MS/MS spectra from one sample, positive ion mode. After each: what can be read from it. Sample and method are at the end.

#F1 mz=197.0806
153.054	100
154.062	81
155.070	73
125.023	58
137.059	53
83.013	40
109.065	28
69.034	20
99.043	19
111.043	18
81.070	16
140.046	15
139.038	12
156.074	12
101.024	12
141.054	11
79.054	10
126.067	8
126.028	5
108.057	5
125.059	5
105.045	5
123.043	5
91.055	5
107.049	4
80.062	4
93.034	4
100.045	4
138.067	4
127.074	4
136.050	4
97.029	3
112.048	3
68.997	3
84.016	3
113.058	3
Likely formula C10H12O4 ([M+H]+, ion C10H13O4+). Class: Pyrans. (p = 0.99). It comes off at 150 s.
Ranked candidates for C10H12O4 [M+H]+: 0.12 CC(=O)C(C)c1cc(O)c(C)c(=O)o1 (in silico) | 0.88 something else

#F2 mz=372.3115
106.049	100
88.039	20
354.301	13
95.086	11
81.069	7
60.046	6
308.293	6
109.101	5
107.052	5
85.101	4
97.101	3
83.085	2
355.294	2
[M+H]+, C21H41NO4, C(CCCCCC)CCCCCCCCCCC(=O)NC(CO)C(=O)O, Ser-C18:0 [level 2] Chain, branch and double-bond positions are not determined. It comes off at 353 s.

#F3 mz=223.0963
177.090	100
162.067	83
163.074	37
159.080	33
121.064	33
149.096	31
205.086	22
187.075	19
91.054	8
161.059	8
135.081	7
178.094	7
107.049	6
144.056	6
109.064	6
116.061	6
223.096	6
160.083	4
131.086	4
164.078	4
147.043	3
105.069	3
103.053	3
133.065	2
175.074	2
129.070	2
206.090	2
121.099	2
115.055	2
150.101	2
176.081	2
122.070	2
Ion formula C12H15O4+; adduct and structure open. (p = 0.92). It comes off at 169 s.

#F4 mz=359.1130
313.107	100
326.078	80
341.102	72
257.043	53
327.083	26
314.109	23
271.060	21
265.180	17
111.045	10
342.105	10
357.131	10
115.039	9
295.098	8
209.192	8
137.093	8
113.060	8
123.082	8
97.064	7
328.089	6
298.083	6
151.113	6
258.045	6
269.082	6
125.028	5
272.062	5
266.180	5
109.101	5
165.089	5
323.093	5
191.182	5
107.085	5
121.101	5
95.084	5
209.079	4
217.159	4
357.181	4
Likely formula C19H18O7 ([M+H]+, ion C19H19O7+). (p = 0.96). It comes off at 278 s.

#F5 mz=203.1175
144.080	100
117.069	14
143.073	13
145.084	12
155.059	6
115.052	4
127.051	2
C12H14N2O, seen as [M+H]+. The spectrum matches N-Acetyltryptamine, CC(=O)NCCc1c[nH]c2ccccc12 (MSI level 2). Compound class: Organoheterocyclic compounds > Indoles and derivatives. It comes off at 187 s.

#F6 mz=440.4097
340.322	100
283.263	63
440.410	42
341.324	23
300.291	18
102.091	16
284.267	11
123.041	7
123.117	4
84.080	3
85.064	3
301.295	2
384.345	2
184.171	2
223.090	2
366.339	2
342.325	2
Likely formula C27H53NO3 ([M+H]+, ion C27H54NO3+). (p = 0.93). It comes off at 312 s.
Ranked candidates for C27H53NO3 [M+H]+: 0.20 CCCCCCCCCCCCCCCC(=O)OCCN1C(C)(C)CC(O)CC1(C)C (in silico) | 0.80 something else

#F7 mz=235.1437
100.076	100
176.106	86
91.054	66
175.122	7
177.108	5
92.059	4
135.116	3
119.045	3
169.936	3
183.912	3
Likely formula C13H18N2O2 ([M+H]+, ion C13H19N2O2+). Class: Benzene and substituted derivatives. (p = 0.99). It comes off at 161 s.
Ranked candidates for C13H18N2O2 [M+H]+: 0.24 CC(=O)NCCCNC(=O)Cc1ccccc1 (in silico) | 0.76 something else

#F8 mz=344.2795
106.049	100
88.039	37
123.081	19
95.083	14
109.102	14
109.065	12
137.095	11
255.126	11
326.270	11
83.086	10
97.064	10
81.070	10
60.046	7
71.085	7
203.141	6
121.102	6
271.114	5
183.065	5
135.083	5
C19H37NO4, [M+H]+: Ser-C16:0 or an isomer (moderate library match). CCCCCCCCCCCCCCCC(=O)NC(CO)C(=O)O Branching and double-bond position are not determined by this spectrum. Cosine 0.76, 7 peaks. It comes off at 327 s.

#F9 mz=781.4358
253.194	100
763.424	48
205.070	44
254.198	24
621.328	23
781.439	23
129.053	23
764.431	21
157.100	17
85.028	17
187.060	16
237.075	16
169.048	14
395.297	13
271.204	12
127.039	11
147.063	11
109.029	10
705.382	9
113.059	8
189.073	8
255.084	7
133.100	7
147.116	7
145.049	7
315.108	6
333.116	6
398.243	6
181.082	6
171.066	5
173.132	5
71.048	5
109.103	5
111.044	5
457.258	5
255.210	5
Likely formula C41H64O14 ([M+H]+, ion C41H65O14+). Class: Steroids and steroid derivatives. (p = 0.94). It comes off at 266 s.

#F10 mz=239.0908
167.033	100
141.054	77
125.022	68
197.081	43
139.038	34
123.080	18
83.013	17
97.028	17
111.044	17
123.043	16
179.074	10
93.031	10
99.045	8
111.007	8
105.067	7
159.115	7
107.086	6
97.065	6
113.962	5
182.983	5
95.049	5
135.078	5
Likely formula C12H14O5 ([M+H]+, ion C12H15O5+). Class: Pyrans. (p = 0.98). It comes off at 158 s.
Ranked candidates for C12H14O5 [M+H]+: 0.17 CC(=O)C(C)C(=O)Cc1cc(O)c(C)c(=O)o1 (in silico) | 0.83 something else

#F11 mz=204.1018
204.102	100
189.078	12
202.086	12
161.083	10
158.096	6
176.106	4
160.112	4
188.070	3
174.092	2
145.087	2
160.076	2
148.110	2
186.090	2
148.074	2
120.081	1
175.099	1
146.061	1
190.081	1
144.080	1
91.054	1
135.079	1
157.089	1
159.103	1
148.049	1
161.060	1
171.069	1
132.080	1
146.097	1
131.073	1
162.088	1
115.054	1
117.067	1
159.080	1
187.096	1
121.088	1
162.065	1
Ion formula C12H14NO2+; adduct and structure open. (p = 1.00). It comes off at 150 s.

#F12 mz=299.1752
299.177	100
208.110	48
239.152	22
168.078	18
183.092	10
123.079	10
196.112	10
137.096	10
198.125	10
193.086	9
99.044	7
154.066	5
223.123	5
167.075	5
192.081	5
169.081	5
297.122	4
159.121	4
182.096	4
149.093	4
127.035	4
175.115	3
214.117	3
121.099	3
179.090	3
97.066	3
Ion formula C18H23N2O2+; adduct and structure open. Class: Ergoline and derivatives. (p = 1.00). It comes off at 165 s.

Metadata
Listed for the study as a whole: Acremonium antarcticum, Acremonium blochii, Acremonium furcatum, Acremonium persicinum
MS platform: impact HD
Preparation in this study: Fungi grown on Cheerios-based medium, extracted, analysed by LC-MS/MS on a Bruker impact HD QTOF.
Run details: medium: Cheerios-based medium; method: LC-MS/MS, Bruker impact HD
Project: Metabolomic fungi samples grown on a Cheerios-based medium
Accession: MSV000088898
